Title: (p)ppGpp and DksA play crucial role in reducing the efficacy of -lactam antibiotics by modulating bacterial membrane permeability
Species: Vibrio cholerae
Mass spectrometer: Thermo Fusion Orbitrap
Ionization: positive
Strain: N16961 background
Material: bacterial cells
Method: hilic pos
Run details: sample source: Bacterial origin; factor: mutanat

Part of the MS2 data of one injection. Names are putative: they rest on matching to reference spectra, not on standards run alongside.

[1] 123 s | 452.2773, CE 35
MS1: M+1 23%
55.0544/4;
57.0338/4;
62.0604/6 C2H8NO+;
67.0545/3;
69.0703/9 C5H9+;
81.0703/6 C6H9+;
83.0860/6 C6H11+;
95.0860/5 C7H11+;
97.1016/4 C7H13+;
121.1017/4 C9H13+;
135.1173/3;
280.2653/4 C18H34NO+ (loss of C3H9O6P);
311.2592/100 C19H35O3+ (loss of C2H8NO4P)
Result: Lipid: LPE 16:1 (C21H42NO7P, [M+H]+).

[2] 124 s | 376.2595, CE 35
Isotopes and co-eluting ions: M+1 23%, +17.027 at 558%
57.0703/13 C4H9+;
128.9706/3;
153.9815/2;
156.9751/2;
174.0189/2;
203.7684/2;
209.1288/4 C11H17N2O2+ (loss of C10H17NO);
234.8991/2;
255.7534/3;
292.2027/4 C16H26N3O2+ (loss of C5H8O);
293.1868/7 C16H25N2O3+ (loss of C5H9N);
302.1879/8 C17H24N3O2+ (loss of C4H10O);
376.2609/100 C21H34N3O3+ precursor
Result: Ion formula C21H34N3O3+; adduct and structure open.

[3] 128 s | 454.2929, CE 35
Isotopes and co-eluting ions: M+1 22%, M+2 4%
57.0701/5 C4H9+;
62.0605/18 C2H8NO+;
71.0860/6 C5H11+;
83.0857/3;
85.1016/5 C6H13+;
95.0858/4 C7H11+;
155.0110/4 C3H8O5P+;
282.2804/8 C18H36NO+ (loss of C3H9O6P);
313.2751/100 C19H37O3+ (loss of C2H8NO4P);
393.2425/6 C19H38O6P+ (loss of C2H7NO);
436.2840/4 C21H43NO6P+ (loss of H2O)
Result: Lipid: LPE 16:0 (C21H44NO7P, [M+H]+).

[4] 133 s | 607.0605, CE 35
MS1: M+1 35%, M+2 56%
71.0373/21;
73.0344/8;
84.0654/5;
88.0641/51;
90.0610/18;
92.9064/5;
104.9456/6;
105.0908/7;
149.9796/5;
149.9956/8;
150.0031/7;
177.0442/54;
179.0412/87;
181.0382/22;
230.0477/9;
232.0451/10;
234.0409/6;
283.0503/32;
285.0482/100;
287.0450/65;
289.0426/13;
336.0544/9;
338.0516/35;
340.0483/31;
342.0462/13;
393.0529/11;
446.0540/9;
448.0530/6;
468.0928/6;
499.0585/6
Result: No confident match or formula.

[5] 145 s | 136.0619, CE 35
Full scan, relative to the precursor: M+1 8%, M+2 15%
52.9522/1;
67.0294/3 C3H3N2+ (loss of C2H3N3);
92.0246/3 C4H2N3+ (loss of CH4N2);
94.0405/6 C4H4N3+ (loss of CH2N2);
102.0466/1;
109.0513/2 C4H5N4+ (loss of HCN);
110.0350/2;
112.9254/1;
119.0358/21 C5H3N4+ (loss of NH3);
136.0624/100 C5H6N5+ precursor
Result: [M+H]+ of Adenine (C5H5N5); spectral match. Nc1ncnc2[nH]cnc12. Belongs to Organoheterocyclic compounds > Imidazopyrimidines.
